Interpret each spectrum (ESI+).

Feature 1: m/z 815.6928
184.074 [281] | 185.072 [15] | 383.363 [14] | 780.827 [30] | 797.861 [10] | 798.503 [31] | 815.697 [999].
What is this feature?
No confident match or formula. Observed at 11.2 min.

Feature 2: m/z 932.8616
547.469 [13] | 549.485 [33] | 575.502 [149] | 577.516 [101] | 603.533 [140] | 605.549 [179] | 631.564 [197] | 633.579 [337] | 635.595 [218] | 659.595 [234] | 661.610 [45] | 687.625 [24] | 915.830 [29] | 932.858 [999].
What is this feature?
triacylglycerol; TG 56:2; C59H110O6; [M+NH4]+. Sum composition; the individual chains are not resolved. Observed at 11.1 min.
Peaks:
575.502 C37H67O4+
603.533 C39H71O4+
605.549 C39H73O4+
631.564 C41H75O4+
633.579 C41H77O4+
635.595 C41H79O4+
932.858 C59H114NO6+ (precursor)

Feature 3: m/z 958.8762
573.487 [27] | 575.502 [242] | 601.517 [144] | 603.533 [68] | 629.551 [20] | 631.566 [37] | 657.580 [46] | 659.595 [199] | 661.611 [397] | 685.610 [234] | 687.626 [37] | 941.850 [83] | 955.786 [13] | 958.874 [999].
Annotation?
[M+NH4]+ of TG 58:3, C61H112O6 (rule-based lipid annotation). Observed at 11.2 min.
Peaks:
573.487 C37H65O4+
575.502 C37H67O4+
601.517 C39H69O4+
603.533 C39H71O4+
629.551 C41H73O4+
631.566 C41H75O4+
657.580 C43H77O4+
659.595 C43H79O4+
661.611 C43H81O4+
687.626 C45H83O4+
941.850 C61H113O6+
958.874 C61H116NO6+ (precursor)

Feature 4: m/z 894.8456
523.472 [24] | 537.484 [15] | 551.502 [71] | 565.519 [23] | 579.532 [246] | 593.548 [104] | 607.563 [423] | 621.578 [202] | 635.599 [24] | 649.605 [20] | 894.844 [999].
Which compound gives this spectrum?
triacylglycerol; TG 53:0; C56H108O6; [M+NH4]+. Observed at 11.2 min.
Peaks:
523.472 C33H63O4+
551.502 C35H67O4+
565.519 C36H69O4+
635.599 C41H79O4+
894.844 C56H112NO6+ (precursor)

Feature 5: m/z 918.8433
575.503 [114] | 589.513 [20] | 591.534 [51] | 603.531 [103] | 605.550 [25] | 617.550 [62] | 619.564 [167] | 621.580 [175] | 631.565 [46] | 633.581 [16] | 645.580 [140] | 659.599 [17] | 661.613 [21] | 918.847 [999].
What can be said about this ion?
Lipid: TG 55:2 (C58H108O6, [M+NH4]+). Observed at 11.0 min.
Peaks:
575.503 C37H67O4+
591.534 C38H71O4+
605.550 C39H73O4+
617.550 C40H73O4+
619.564 C40H75O4+
621.580 C40H77O4+
631.565 C41H75O4+
633.581 C41H77O4+
645.580 C42H77O4+
659.599 C43H79O4+
661.613 C43H81O4+
918.847 C58H112NO6+ (precursor)

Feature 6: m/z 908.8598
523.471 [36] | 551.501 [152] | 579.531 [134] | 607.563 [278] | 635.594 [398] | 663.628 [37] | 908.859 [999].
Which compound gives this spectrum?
triacylglycerol; TG 54:0; C57H110O6; [M+NH4]+. Observed at 11.3 min.
Peaks:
523.471 C33H63O4+
663.628 C43H83O4+
908.859 C57H114NO6+ (precursor)

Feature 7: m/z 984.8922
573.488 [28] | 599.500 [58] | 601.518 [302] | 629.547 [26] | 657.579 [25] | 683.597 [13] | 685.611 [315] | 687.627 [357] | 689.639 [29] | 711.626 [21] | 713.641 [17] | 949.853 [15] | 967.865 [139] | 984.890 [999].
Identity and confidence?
triacylglycerol; TG 60:4; C63H114O6; [M+NH4]+. Sum composition; the individual chains are not resolved. Observed at 11.2 min.
Peaks:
573.488 C37H65O4+
601.518 C39H69O4+
685.611 C45H81O4+
687.627 C45H83O4+
711.626 C47H83O4+
967.865 C63H115O6+
984.890 C63H118NO6+ (precursor)

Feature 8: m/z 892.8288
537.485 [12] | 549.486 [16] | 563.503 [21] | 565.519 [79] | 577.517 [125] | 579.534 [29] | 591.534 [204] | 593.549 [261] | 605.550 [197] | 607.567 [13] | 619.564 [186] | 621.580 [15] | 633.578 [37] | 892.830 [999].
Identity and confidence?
[M+NH4]+ of TG 53:1, C56H106O6 (rule-based lipid annotation). Observed at 10.9 min.
Peaks:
549.486 C35H65O4+
563.503 C36H67O4+
565.519 C36H69O4+
579.534 C37H71O4+
591.534 C38H71O4+
593.549 C38H73O4+
605.550 C39H73O4+
607.567 C39H75O4+
619.564 C40H75O4+
621.580 C40H77O4+
892.830 C56H110NO6+ (precursor)

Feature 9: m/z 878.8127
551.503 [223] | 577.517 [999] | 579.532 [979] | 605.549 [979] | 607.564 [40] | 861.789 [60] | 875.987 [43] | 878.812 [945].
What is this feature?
triacylglycerol; TG 52:1; C55H104O6; [M+NH4]+. Observed at 10.9 min.
Peaks:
551.503 C35H67O4+
577.517 C37H69O4+
605.549 C39H73O4+
861.789 C55H105O6+
878.812 C55H108NO6+ (precursor)

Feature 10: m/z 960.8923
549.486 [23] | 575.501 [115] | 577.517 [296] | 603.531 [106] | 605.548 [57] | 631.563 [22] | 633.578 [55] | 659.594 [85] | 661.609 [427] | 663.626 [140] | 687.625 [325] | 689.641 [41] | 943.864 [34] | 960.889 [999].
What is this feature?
triacylglycerol; TG 58:2; C61H114O6; [M+NH4]+. Observed at 11.3 min.
Peaks:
549.486 C35H65O4+
577.517 C37H69O4+
663.626 C43H83O4+
960.889 C61H118NO6+ (precursor)

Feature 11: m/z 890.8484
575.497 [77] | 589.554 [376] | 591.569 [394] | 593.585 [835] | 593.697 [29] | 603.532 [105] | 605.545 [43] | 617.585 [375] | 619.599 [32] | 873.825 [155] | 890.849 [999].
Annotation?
Ion formula probably C57H112NO5+. Observed at 11.3 min.
Peaks:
589.554 C39H73O3+
591.569 C39H75O3+
593.585 C39H77O3+
617.585 C41H77O3+
873.825 C57H109O5+
890.849 C57H112NO5+ (precursor)

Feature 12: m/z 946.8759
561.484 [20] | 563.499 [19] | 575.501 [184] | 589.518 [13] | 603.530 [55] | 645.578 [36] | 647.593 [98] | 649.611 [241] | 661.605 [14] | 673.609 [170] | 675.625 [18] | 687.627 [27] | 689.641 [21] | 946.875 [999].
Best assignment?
Level 3: TG 57:2 | C60H112O6 | [M+NH4]+. Observed at 11.3 min.
Peaks:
589.518 C38H69O4+
649.611 C42H81O4+
687.627 C45H83O4+
946.875 C60H116NO6+ (precursor)

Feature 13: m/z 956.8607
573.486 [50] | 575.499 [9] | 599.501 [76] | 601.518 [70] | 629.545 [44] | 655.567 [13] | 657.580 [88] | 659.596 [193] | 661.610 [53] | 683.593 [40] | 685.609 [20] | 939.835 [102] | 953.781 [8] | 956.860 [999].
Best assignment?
Level 3: TG 58:4 | C61H110O6 | [M+NH4]+. Observed at 11.0 min.
Peaks:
573.486 C37H65O4+
599.501 C39H67O4+
601.518 C39H69O4+
655.567 C43H75O4+
657.580 C43H77O4+
659.596 C43H79O4+
661.610 C43H81O4+
939.835 C61H111O6+
956.860 C61H114NO6+ (precursor)

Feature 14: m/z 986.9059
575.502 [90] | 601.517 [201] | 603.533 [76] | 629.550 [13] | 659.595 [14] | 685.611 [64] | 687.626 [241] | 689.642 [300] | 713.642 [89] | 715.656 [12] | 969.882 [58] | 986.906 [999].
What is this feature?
Level 3: TG 60:3 | C63H116O6 | [M+NH4]+. Observed at 11.4 min.
Peaks:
575.502 C37H67O4+
601.517 C39H69O4+
603.533 C39H71O4+
629.550 C41H73O4+
685.611 C45H81O4+
687.626 C45H83O4+
689.642 C45H85O4+
713.642 C47H85O4+
969.882 C63H117O6+
986.906 C63H120NO6+ (precursor)

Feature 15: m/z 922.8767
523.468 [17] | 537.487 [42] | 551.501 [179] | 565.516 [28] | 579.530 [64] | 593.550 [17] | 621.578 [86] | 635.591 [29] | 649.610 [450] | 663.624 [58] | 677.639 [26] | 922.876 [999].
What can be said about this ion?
Level 3: TG 55:0 | C58H112O6 | [M+NH4]+. Observed at 11.5 min.
Peaks:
537.487 C34H65O4+
551.501 C35H67O4+
649.610 C42H81O4+
922.876 C58H116NO6+ (precursor)

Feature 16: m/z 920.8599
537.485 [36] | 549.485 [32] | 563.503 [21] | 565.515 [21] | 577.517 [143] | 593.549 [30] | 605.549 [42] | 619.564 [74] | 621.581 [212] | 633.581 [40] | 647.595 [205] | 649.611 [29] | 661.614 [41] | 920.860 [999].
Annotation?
[M+NH4]+ of TG 55:1, C58H110O6 (rule-based lipid annotation). Observed at 11.2 min.
Peaks:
563.503 C36H67O4+
577.517 C37H69O4+
593.549 C38H73O4+
605.549 C39H73O4+
619.564 C40H75O4+
621.581 C40H77O4+
633.581 C41H77O4+
647.595 C42H79O4+
649.611 C42H81O4+
661.614 C43H81O4+
920.860 C58H114NO6+ (precursor)

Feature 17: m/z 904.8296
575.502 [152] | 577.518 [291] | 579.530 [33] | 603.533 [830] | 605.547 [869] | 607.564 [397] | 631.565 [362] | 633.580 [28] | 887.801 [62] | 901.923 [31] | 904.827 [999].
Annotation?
Level 3: TG 54:2 | C57H106O6 | [M+NH4]+. Sum composition; the individual chains are not resolved. Observed at 10.9 min.
Peaks:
575.502 C37H67O4+
577.518 C37H69O4+
603.533 C39H71O4+
607.564 C39H75O4+
631.565 C41H75O4+
904.827 C57H110NO6+ (precursor)

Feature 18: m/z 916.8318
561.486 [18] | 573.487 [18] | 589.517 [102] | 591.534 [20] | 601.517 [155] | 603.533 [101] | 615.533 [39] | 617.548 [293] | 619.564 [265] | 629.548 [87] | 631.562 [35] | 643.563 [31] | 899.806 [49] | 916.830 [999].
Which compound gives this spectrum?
[M+NH4]+ of TG 55:3, C58H106O6 (rule-based lipid annotation). Observed at 10.8 min.
Peaks:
561.486 C36H65O4+
573.487 C37H65O4+
589.517 C38H69O4+
591.534 C38H71O4+
601.517 C39H69O4+
603.533 C39H71O4+
615.533 C40H71O4+
617.548 C40H73O4+
619.564 C40H75O4+
629.548 C41H73O4+
899.806 C58H107O6+
916.830 C58H110NO6+ (precursor)

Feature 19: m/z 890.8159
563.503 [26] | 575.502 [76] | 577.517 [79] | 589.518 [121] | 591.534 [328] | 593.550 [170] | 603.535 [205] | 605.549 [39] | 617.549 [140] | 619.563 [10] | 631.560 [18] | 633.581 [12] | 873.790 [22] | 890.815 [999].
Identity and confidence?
Level 3: TG 53:2 | C56H104O6 | [M+NH4]+. Observed at 10.8 min.
Peaks:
563.503 C36H67O4+
575.502 C37H67O4+
577.517 C37H69O4+
589.518 C38H69O4+
591.534 C38H71O4+
593.550 C38H73O4+
603.535 C39H71O4+
605.549 C39H73O4+
617.549 C40H73O4+
873.790 C56H105O6+
890.815 C56H108NO6+ (precursor)

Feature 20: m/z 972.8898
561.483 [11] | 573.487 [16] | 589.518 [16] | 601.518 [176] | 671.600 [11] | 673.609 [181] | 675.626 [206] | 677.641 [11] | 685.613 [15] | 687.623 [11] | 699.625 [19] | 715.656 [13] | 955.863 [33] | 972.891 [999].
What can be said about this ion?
Level 3: TG 59:3 | C62H114O6 | [M+NH4]+. Observed at 11.3 min.
Peaks:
573.487 C37H65O4+
589.518 C38H69O4+
601.518 C39H69O4+
671.600 C44H79O4+
685.613 C45H81O4+
972.891 C62H118NO6+ (precursor)

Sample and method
Source: Rattus norvegicus
Sample metadata: genotype: low capacity runner; treatment: ad libitum feeding; material: plasma; time: 52 weeks of diet; feeding state: Fed; method: reversed phase LC-QTOF
Project: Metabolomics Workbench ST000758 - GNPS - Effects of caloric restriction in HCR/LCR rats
